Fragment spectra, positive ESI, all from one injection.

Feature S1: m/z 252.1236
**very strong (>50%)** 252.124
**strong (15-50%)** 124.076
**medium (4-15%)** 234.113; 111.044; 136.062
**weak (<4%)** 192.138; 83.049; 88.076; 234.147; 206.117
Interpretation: The ion is C13H18NO4+. Confidence 1.00. It comes off at 75 s.
Peaks:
  83.049 C5H7O+
  88.076 C4H10NO+
  111.044 C6H7O2+
  124.076 C7H10NO+
  234.113 C13H16NO3+ (H2O lost)
  252.124 C13H18NO4+ precursor

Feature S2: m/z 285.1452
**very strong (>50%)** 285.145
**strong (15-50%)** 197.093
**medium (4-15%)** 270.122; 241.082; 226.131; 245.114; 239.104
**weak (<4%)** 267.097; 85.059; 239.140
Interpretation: [M+H]+ of C13H20N2O5: Palythene, CC=CNC1=C(OC)C(=NCC(=O)O)CC(O)(CO)C1. Confidence 0.93. It comes off at 70 s.
Structure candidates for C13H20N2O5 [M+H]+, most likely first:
  Palythene, CC=CNC1=C(OC)C(=NCC(=O)O)CC(O)(CO)C1 (0.93)
  other (0.07)
Peaks:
  197.093 C9H13N2O3+ (C4H8O2 lost)
  226.131 C11H18N2O3+•
  239.104 C11H15N2O4+ (C2H6O lost)
  239.140 C12H19N2O3+ (CH2O2 lost)
  241.082 C10H13N2O5+ (C3H8 lost)
  245.114 C10H17N2O5+ (C3H4 lost)
  270.122 C12H18N2O5+•
  285.145 C13H21N2O5+ precursor

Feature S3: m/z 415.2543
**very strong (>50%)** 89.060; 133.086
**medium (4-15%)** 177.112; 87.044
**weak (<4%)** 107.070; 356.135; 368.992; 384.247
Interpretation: [M+H]+ of C18H38O10: Nonaethylene glycol, OCCOCCOCCOCCOCCOCCOCCOCCOCCO, or an isomer much like it. Confidence 0.94. It comes off at 15 s.
Structure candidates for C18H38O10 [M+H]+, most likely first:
  Nonaethylene glycol, OCCOCCOCCOCCOCCOCCOCCOCCOCCO (0.46)
  other (0.54)
Peaks:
  87.044 C4H7O2+
  89.060 C4H9O2+

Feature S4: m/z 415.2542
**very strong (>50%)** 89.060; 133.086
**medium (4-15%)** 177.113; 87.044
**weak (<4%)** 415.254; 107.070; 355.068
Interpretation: [M+H]+ of C18H38O10: Nonaethylene glycol, OCCOCCOCCOCCOCCOCCOCCOCCOCCO, or an isomer much like it. Confidence 0.94. It comes off at 9 s.
Structure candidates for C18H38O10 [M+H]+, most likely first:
  Nonaethylene glycol, OCCOCCOCCOCCOCCOCCOCCOCCOCCO (0.46)
  other (0.54)
Peaks:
  87.044 C4H7O2+
  89.060 C4H9O2+
  415.254 C18H39O10+ precursor

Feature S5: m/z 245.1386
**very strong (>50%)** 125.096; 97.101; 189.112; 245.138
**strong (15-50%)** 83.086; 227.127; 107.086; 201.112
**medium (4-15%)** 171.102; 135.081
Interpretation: The ion is C12H21O5+. Confidence 0.99. It comes off at 10 s.
Peaks:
  83.086 C6H11+
  97.101 C7H13+
  107.086 C8H11+
  125.096 C8H13O+
  135.081 C9H11O+
  171.102 C9H15O3+ (C3H6O2 lost)
  189.112 C9H17O4+ (C3H4O lost)
  201.112 C10H17O4+ (C2H4O lost)
  245.138 C12H21O5+ precursor

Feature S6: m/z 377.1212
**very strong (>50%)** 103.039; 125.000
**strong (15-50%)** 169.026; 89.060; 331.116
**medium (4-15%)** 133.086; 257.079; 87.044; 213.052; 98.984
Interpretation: Likely formula C12H25O11P ([M+H]+, ion C12H26O11P+). Confidence 0.99. It comes off at 118 s.
Structure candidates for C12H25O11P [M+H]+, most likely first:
  O=C(O)COCCOCCOCCOCCOCCOP(=O)(O)O (in silico) (0.18)
  other (0.82)
Peaks:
  87.044 C4H7O2+
  89.060 C4H9O2+
  98.984 H4O4P+
  103.039 C4H7O3+
  125.000 C2H6O4P+
  169.026 C4H10O5P+
  213.052 C6H14O6P+
  257.079 C8H18O7P+
  331.116 C11H24O9P+ (CH2O2 lost)

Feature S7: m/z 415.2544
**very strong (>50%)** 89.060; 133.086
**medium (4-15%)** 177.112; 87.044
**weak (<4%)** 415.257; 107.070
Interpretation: [M+H]+ of C18H38O10: Nonaethylene glycol, OCCOCCOCCOCCOCCOCCOCCOCCOCCO, or an isomer much like it. Confidence 0.94. It comes off at 32 s.
Structure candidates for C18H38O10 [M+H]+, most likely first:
  Nonaethylene glycol, OCCOCCOCCOCCOCCOCCOCCOCCOCCO (0.46)
  other (0.54)
Peaks:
  87.044 C4H7O2+
  89.060 C4H9O2+
  415.257 C18H39O10+ precursor

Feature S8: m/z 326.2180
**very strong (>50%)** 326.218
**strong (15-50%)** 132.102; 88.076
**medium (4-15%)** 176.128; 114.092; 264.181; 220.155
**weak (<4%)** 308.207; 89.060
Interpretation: Likely formula C14H31NO7 ([M+H]+, ion C14H32NO7+). Confidence 0.95. It comes off at 117 s.
Structure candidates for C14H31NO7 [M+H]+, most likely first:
  OCCNCCOCCOCCOCCOCCOCCO (0.05)
  2-[bis[2-[2-(2-hydroxyethoxy)ethoxy]ethyl]amino]ethanol, OCCOCCOCCN(CCO)CCOCCOCCO (0.05)
  OCCOCCNCCOCCOCCOCCOCCO (0.03)
  other (0.87)
Peaks:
  88.076 C4H10NO+
  89.060 C4H9O2+
  114.092 C6H12NO+
  132.102 C6H14NO2+
  176.128 C8H18NO3+
  220.155 C10H22NO4+
  264.181 C12H26NO5+ (C2H6O2 lost)
  308.207 C14H30NO6+ (H2O lost)
  326.218 C14H32NO7+ precursor

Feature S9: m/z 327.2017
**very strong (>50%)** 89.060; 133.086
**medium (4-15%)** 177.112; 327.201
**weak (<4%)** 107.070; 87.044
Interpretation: [M+H]+ of C14H30O8: heptaethylene glycol, OCCOCCOCCOCCOCCOCCOCCO. Class: Organooxygen compounds. Confidence 0.98. It comes off at 19 s.
Structure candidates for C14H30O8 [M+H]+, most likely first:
  heptaethylene glycol, OCCOCCOCCOCCOCCOCCOCCO (0.98)
  other (0.02)
Peaks:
  89.060 C4H9O2+ from *CCOCCO
  327.201 C14H31O8+ precursor

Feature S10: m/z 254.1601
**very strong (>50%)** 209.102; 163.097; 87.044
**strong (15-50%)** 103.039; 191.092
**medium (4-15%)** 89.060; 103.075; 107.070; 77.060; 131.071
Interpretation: Likely formula C10H20O6 ([M+NH4]+, ion C10H24NO6+). Confidence 0.96. It comes off at 110 s.
Structure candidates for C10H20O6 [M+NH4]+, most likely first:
  ethyl 2-[2-[2-(2-hydroxyethoxy)ethoxy]ethoxy]acetate, CCOC(=O)COCCOCCOCCO (0.23)
  other (0.77)
Peaks:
  77.060 C3H9O2+
  87.044 C4H7O2+
  89.060 C4H9O2+
  103.039 C4H7O3+
  103.075 C5H11O2+
  107.070 C4H11O3+
  131.071 C6H11O3+
  163.097 C7H15O4+ (C3H9NO2 lost)
  191.092 C8H15O5+ (C2H9NO lost)
  209.102 C8H17O6+ (C2H7N lost)

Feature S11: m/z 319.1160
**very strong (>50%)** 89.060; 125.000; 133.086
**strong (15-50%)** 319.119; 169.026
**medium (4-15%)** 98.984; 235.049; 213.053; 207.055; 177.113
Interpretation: Likely formula C10H23O9P ([M+H]+, ion C10H24O9P+). Confidence 0.97. It comes off at 66 s.
Structure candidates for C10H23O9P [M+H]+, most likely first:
  O=P(O)(O)OCCOCCOCCOCCOCCO (in silico) (0.22)
  other (0.78)
Peaks:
  89.060 C4H9O2+
  98.984 H4O4P+
  125.000 C2H6O4P+
  169.026 C4H10O5P+
  213.053 C6H14O6P+
  319.119 C10H24O9P+ precursor

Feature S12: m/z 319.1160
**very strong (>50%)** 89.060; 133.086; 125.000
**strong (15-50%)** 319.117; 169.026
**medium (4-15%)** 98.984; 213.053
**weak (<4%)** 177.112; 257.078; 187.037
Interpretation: Likely formula C10H23O9P ([M+H]+, ion C10H24O9P+). Confidence 0.97. It comes off at 72 s.
Structure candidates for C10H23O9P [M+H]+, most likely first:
  O=P(O)(O)OCCOCCOCCOCCOCCO (in silico) (0.22)
  other (0.78)
Peaks:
  89.060 C4H9O2+
  98.984 H4O4P+
  125.000 C2H6O4P+
  169.026 C4H10O5P+
  213.053 C6H14O6P+
  319.117 C10H24O9P+ precursor

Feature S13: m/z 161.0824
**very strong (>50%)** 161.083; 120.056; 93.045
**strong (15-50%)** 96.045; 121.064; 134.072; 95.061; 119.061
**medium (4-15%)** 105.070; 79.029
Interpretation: The ion is C8H9N4+. Confidence 0.97. It comes off at 27 s.
Peaks:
  79.029 C4H3N2+ (C4H6N2 lost)
  93.045 C5H5N2+ (C3H4N2 lost)
  95.061 C5H7N2+ (C3H2N2 lost)
  119.061 C7H7N2+ (CH2N2 lost)
  120.056 C6H6N3+ (C2H3N lost)
  121.064 C6H7N3+•
  134.072 C7H8N3+ (HCN lost)
  161.083 C8H9N4+ precursor

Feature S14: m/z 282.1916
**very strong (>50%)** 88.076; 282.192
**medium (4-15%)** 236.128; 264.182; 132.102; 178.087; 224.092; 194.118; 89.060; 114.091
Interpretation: Likely formula C12H27NO6 ([M+H]+, ion C12H28NO6+). Confidence 0.95. It comes off at 90 s.
Peaks:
  88.076 C4H10NO+
  89.060 C4H9O2+
  114.091 C6H12NO+
  132.102 C6H14NO2+
  194.118 C11H16NO2+ (CH12O4 lost)
  264.182 C12H26NO5+ (H2O lost)
  282.192 C12H28NO6+ precursor

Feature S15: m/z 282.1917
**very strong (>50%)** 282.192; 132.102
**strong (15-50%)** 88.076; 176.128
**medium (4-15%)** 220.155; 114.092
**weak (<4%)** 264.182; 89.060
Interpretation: Likely formula C12H27NO6 ([M+H]+, ion C12H28NO6+). Confidence 0.99. It comes off at 66 s.
Structure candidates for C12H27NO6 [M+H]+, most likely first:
  OCCOCCOCCOCCN(CCO)CCO (0.43)
  OCCOCCNCCOCCOCCOCCO (0.10)
  OCCNCCOCCOCCOCCOCCO (0.04)
  2-[2-[bis[2-(2-hydroxyethoxy)ethyl]amino]ethoxy]ethanol, OCCOCCN(CCOCCO)CCOCCO (0.03)
  other (0.40)
Peaks:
  88.076 C4H10NO+
  114.092 C6H12NO+
  132.102 C6H14NO2+
  176.128 C8H18NO3+
  220.155 C10H22NO4+ (C2H6O2 lost)
  264.182 C12H26NO5+ (H2O lost)
  282.192 C12H28NO6+ precursor

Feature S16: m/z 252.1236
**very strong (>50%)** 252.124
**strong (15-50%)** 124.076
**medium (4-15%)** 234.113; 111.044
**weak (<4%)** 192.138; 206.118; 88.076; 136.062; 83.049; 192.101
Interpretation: The ion is C13H18NO4+. Confidence 1.00. It comes off at 69 s.
Peaks:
  83.049 C5H7O+
  88.076 C4H10NO+
  111.044 C6H7O2+
  124.076 C7H10NO+
  206.118 C12H16NO2+ (CH2O2 lost)
  234.113 C13H16NO3+ (H2O lost)
  252.124 C13H18NO4+ precursor

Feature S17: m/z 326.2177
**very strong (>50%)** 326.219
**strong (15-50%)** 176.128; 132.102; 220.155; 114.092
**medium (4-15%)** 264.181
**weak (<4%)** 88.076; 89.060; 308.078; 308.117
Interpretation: Likely formula C14H31NO7 ([M+H]+, ion C14H32NO7+). Confidence 0.95. It comes off at 88 s.
Structure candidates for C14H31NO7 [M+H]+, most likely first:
  OCCOCCOCCNCCOCCOCCOCCO (0.41)
  OCCOCCOCCN(CCOCCO)CCOCCO (0.21)
  2-[bis[2-[2-(2-hydroxyethoxy)ethoxy]ethyl]amino]ethanol, OCCOCCOCCN(CCO)CCOCCOCCO (0.12)
  OCCOCCNCCOCCOCCOCCOCCO (0.04)
  OCCOCCOCCOCCN(CCO)CCOCCO (0.04)
  other (0.18)
Peaks:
  88.076 C4H10NO+
  89.060 C4H9O2+
  114.092 C6H12NO+
  132.102 C6H14NO2+
  176.128 C8H18NO3+
  220.155 C10H22NO4+
  264.181 C12H26NO5+ (C2H6O2 lost)
  326.219 C14H32NO7+ precursor

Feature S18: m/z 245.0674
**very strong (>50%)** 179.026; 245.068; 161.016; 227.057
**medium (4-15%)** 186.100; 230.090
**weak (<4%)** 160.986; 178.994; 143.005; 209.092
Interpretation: Unknown. It comes off at 52 s.

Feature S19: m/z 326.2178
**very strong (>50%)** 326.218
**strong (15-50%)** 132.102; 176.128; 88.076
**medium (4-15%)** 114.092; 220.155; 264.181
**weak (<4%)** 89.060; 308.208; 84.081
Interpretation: Likely formula C14H31NO7 ([M+H]+, ion C14H32NO7+). Confidence 0.98. It comes off at 111 s.
Peaks:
  88.076 C4H10NO+
  89.060 C4H9O2+
  114.092 C6H12NO+
  132.102 C6H14NO2+
  176.128 C8H18NO3+
  220.155 C10H22NO4+
  264.181 C12H26NO5+ (C2H6O2 lost)
  308.208 C14H30NO6+ (H2O lost)
  326.218 C14H32NO7+ precursor

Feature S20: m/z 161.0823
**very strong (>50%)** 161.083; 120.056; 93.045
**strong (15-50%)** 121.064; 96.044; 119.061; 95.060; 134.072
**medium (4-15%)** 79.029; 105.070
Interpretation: The ion is C8H9N4+. Confidence 0.97. It comes off at 16 s.
Peaks:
  79.029 C4H3N2+ (C4H6N2 lost)
  93.045 C5H5N2+ (C3H4N2 lost)
  95.060 C5H7N2+ (C3H2N2 lost)
  119.061 C7H7N2+ (CH2N2 lost)
  120.056 C6H6N3+ (C2H3N lost)
  121.064 C6H7N3+•
  134.072 C7H8N3+ (HCN lost)
  161.083 C8H9N4+ precursor

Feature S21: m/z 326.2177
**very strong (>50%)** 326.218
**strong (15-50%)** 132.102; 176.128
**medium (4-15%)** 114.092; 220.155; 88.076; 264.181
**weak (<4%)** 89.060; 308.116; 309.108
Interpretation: The ion is C14H32NO7+. Confidence 0.98. It comes off at 105 s.
Peaks:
  88.076 C4H10NO+
  89.060 C4H9O2+
  114.092 C6H12NO+
  132.102 C6H14NO2+
  176.128 C8H18NO3+
  220.155 C10H22NO4+
  264.181 C12H26NO5+ (C2H6O2 lost)
  326.218 C14H32NO7+ precursor

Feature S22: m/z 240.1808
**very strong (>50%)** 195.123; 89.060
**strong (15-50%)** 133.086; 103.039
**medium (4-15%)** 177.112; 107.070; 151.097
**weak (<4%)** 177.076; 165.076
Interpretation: Likely formula C10H22O5 ([M+NH4]+, ion C10H26NO5+). Class: Organooxygen compounds. Confidence 0.94. It comes off at 97 s.
Structure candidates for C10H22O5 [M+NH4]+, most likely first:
  3,6,9,12-Tetraoxatetradecan-1-ol, CCOCCOCCOCCOCCO (0.43)
  other (0.57)
Peaks:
  89.060 C4H9O2+
  103.039 C4H7O3+
  107.070 C4H11O3+
  151.097 C6H15O4+ (C4H11NO lost)
  195.123 C8H19O5+ (C2H7N lost)

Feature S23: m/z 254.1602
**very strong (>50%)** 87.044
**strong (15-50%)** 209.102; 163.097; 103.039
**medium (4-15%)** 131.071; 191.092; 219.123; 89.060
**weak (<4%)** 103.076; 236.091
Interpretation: Likely formula C10H20O6 ([M+NH4]+, ion C10H24NO6+). Confidence 0.93. It comes off at 116 s.
Structure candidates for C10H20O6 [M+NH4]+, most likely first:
  ethyl 2-[2-[2-(2-hydroxyethoxy)ethoxy]ethoxy]acetate, CCOC(=O)COCCOCCOCCO (0.23)
  other (0.77)
Peaks:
  87.044 C4H7O2+
  89.060 C4H9O2+
  103.039 C4H7O3+
  131.071 C6H11O3+
  163.097 C7H15O4+ (C3H9NO2 lost)
  191.092 C8H15O5+ (C2H9NO lost)
  209.102 C8H17O6+ (C2H7N lost)
  219.123 C10H19O5+ (H2O + NH3 lost)

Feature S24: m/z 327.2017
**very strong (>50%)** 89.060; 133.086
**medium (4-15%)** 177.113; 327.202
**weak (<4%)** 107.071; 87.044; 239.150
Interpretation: [M+H]+ of C14H30O8: heptaethylene glycol, OCCOCCOCCOCCOCCOCCOCCO. Confidence 0.98. It comes off at 24 s.
Structure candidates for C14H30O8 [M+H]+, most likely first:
  heptaethylene glycol, OCCOCCOCCOCCOCCOCCOCCO (0.98)
  other (0.02)
Peaks:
  89.060 C4H9O2+ from *CCOCCO
  327.202 C14H31O8+ precursor

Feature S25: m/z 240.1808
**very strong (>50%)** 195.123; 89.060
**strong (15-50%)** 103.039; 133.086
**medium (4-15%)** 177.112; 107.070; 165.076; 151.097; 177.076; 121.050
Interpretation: Likely formula C10H22O5 ([M+NH4]+, ion C10H26NO5+). Class: Organooxygen compounds. Confidence 0.93. It comes off at 109 s.
Structure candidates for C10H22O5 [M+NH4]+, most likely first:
  3,6,9,12-Tetraoxatetradecan-1-ol, CCOCCOCCOCCOCCO (0.43)
  other (0.57)
Peaks:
  89.060 C4H9O2+
  103.039 C4H7O3+
  107.070 C4H11O3+
  121.050 C4H9O4+
  151.097 C6H15O4+ (C4H11NO lost)
  195.123 C8H19O5+ (C2H7N lost)

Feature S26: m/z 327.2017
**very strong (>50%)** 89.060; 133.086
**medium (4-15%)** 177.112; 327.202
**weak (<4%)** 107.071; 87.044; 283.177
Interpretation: [M+H]+ of C14H30O8: heptaethylene glycol, OCCOCCOCCOCCOCCOCCOCCO. Confidence 0.98. It comes off at 14 s.
Structure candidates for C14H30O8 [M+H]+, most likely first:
  heptaethylene glycol, OCCOCCOCCOCCOCCOCCOCCO (0.98)
  other (0.02)
Peaks:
  89.060 C4H9O2+ from *CCOCCO
  327.202 C14H31O8+ precursor

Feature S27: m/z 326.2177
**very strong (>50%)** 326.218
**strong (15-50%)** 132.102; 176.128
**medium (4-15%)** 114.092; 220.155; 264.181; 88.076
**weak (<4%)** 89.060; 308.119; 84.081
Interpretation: Likely formula C14H31NO7 ([M+H]+, ion C14H32NO7+). Confidence 0.94. It comes off at 99 s.
Structure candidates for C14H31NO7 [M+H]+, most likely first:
  OCCOCCOCCNCCOCCOCCOCCO (0.41)
  OCCOCCOCCN(CCOCCO)CCOCCO (0.21)
  2-[bis[2-[2-(2-hydroxyethoxy)ethoxy]ethyl]amino]ethanol, OCCOCCOCCN(CCO)CCOCCOCCO (0.12)
  OCCOCCNCCOCCOCCOCCOCCO (0.04)
  OCCOCCOCCOCCN(CCO)CCOCCO (0.04)
  other (0.18)
Peaks:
  88.076 C4H10NO+
  89.060 C4H9O2+
  114.092 C6H12NO+
  132.102 C6H14NO2+
  176.128 C8H18NO3+
  220.155 C10H22NO4+
  264.181 C12H26NO5+ (C2H6O2 lost)
  326.218 C14H32NO7+ precursor

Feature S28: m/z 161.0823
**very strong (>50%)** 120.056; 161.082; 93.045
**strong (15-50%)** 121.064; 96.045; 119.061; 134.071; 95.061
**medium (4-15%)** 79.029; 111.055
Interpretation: The ion is C8H9N4+. Confidence 0.97. It comes off at 11 s.
Peaks:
  79.029 C4H3N2+ (C4H6N2 lost)
  93.045 C5H5N2+ (C3H4N2 lost)
  95.061 C5H7N2+ (C3H2N2 lost)
  119.061 C7H7N2+ (CH2N2 lost)
  120.056 C6H6N3+ (C2H3N lost)
  121.064 C6H7N3+•
  134.071 C7H8N3+ (HCN lost)
  161.082 C8H9N4+ precursor

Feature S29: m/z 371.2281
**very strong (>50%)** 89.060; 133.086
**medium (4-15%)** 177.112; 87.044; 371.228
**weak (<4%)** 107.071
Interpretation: The ion is C16H35O9+. Class: Organooxygen compounds. Confidence 0.99. It comes off at 32 s.
Peaks:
  87.044 C4H7O2+
  89.060 C4H9O2+
  371.228 C16H35O9+ precursor

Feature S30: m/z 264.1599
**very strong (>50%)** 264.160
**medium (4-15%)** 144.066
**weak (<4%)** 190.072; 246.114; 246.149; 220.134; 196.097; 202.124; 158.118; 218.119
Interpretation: The ion is C15H22NO3+. Confidence 0.94. It comes off at 81 s.
Peaks:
  144.066 C6H10NO3+
  158.118 C8H16NO2+
  196.097 C10H14NO3+ (C5H8 lost)
  202.124 C13H16NO+ (C2H6O2 lost)
  218.119 C13H16NO2+ (C2H6O lost)
  220.134 C13H18NO2+ (C2H4O lost)
  246.149 C15H20NO2+ (H2O lost)
  264.160 C15H22NO3+ precursor

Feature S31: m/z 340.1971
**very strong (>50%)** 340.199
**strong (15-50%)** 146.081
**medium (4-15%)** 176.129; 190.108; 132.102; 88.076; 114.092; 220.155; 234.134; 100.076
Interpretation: Tentative composition C14H30NO8+. Confidence 0.65. It comes off at 115 s.
Peaks:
  88.076 C4H10NO+
  100.076 C5H10NO+
  114.092 C6H12NO+
  132.102 C6H14NO2+
  146.081 C6H12NO3+
  176.129 C8H18NO3+
  190.108 C8H16NO4+
  220.155 C10H22NO4+
  234.134 C10H20NO5+
  340.199 C14H30NO8+ precursor

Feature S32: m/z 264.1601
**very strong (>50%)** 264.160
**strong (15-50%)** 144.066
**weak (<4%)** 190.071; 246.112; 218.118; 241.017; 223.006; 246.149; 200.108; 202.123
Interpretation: The ion is C15H22NO3+. Confidence 0.94. It comes off at 68 s.
Peaks:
  144.066 C6H10NO3+
  200.108 C13H14NO+ (C2H8O2 lost)
  218.118 C13H16NO2+ (C2H6O lost)
  246.149 C15H20NO2+ (H2O lost)
  264.160 C15H22NO3+ precursor

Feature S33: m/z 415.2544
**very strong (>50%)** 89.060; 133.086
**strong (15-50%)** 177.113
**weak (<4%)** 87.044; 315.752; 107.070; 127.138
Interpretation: [M+H]+ of C18H38O10: Nonaethylene glycol, OCCOCCOCCOCCOCCOCCOCCOCCOCCO, or an isomer much like it. Class: Organooxygen compounds. Confidence 0.94. It comes off at 25 s.
Structure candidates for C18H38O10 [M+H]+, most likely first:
  Nonaethylene glycol, OCCOCCOCCOCCOCCOCCOCCOCCOCCO (0.46)
  other (0.54)
Peaks:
  89.060 C4H9O2+

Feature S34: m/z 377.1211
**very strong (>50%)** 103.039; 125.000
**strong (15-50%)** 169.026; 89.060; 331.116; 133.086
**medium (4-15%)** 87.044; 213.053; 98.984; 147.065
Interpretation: Likely formula C12H25O11P ([M+H]+, ion C12H26O11P+). Confidence 0.99. It comes off at 111 s.
Structure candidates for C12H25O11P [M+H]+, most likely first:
  O=C(O)COCCOCCOCCOCCOCCOP(=O)(O)O (in silico) (0.18)
  other (0.82)
Peaks:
  87.044 C4H7O2+
  89.060 C4H9O2+
  98.984 H4O4P+
  103.039 C4H7O3+
  125.000 C2H6O4P+
  147.065 C6H11O4+
  169.026 C4H10O5P+
  213.053 C6H14O6P+
  331.116 C11H24O9P+ (CH2O2 lost)

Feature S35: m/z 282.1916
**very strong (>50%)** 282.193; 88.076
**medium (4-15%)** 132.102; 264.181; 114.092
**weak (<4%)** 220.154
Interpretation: Likely formula C12H27NO6 ([M+H]+, ion C12H28NO6+). Confidence 1.00. It comes off at 78 s.
Structure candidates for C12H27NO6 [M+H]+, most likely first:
  OCCNCCOCCOCCOCCOCCO (0.30)
  OCCOCCOCCOCCN(CCO)CCO (0.25)
  other (0.45)
Peaks:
  88.076 C4H10NO+
  114.092 C6H12NO+
  132.102 C6H14NO2+
  264.181 C12H26NO5+ (H2O lost)
  282.193 C12H28NO6+ precursor

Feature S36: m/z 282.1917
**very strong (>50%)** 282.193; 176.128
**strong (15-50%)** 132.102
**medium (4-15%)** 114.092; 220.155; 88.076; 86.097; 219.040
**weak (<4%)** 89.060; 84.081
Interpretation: Likely formula C12H27NO6 ([M+H]+, ion C12H28NO6+). Confidence 0.94. It comes off at 60 s.
Peaks:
  86.097 C5H12N+
  88.076 C4H10NO+
  89.060 C4H9O2+
  114.092 C6H12NO+
  132.102 C6H14NO2+
  176.128 C8H18NO3+
  220.155 C10H22NO4+ (C2H6O2 lost)
  282.193 C12H28NO6+ precursor

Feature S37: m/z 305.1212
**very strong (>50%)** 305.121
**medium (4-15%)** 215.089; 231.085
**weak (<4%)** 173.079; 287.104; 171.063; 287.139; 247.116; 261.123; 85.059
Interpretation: Likely formula C11H22O8 ([M+Na]+, ion C11H22NaO8+). Confidence 0.95. It comes off at 117 s.
Peaks:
  171.063 C6H12NaO4+
  173.079 C6H14NaO4+
  215.089 C8H16NaO5+ (C3H6O3 lost)
  231.085 C8H16NaO6+ (C3H6O2 lost)
  247.116 C9H20NaO6+ (C2H2O2 lost)
  305.121 C11H22NaO8+ precursor

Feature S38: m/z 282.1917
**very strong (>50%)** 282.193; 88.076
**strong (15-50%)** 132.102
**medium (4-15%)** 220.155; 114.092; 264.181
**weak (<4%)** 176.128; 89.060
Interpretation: Likely formula C12H27NO6 ([M+H]+, ion C12H28NO6+). Confidence 0.97. It comes off at 72 s.
Peaks:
  88.076 C4H10NO+
  114.092 C6H12NO+
  132.102 C6H14NO2+
  176.128 C8H18NO3+
  220.155 C10H22NO4+ (C2H6O2 lost)
  264.181 C12H26NO5+ (H2O lost)
  282.193 C12H28NO6+ precursor

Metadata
Source given for the study: environmental samples
Acquired on: Q Exactive
Material: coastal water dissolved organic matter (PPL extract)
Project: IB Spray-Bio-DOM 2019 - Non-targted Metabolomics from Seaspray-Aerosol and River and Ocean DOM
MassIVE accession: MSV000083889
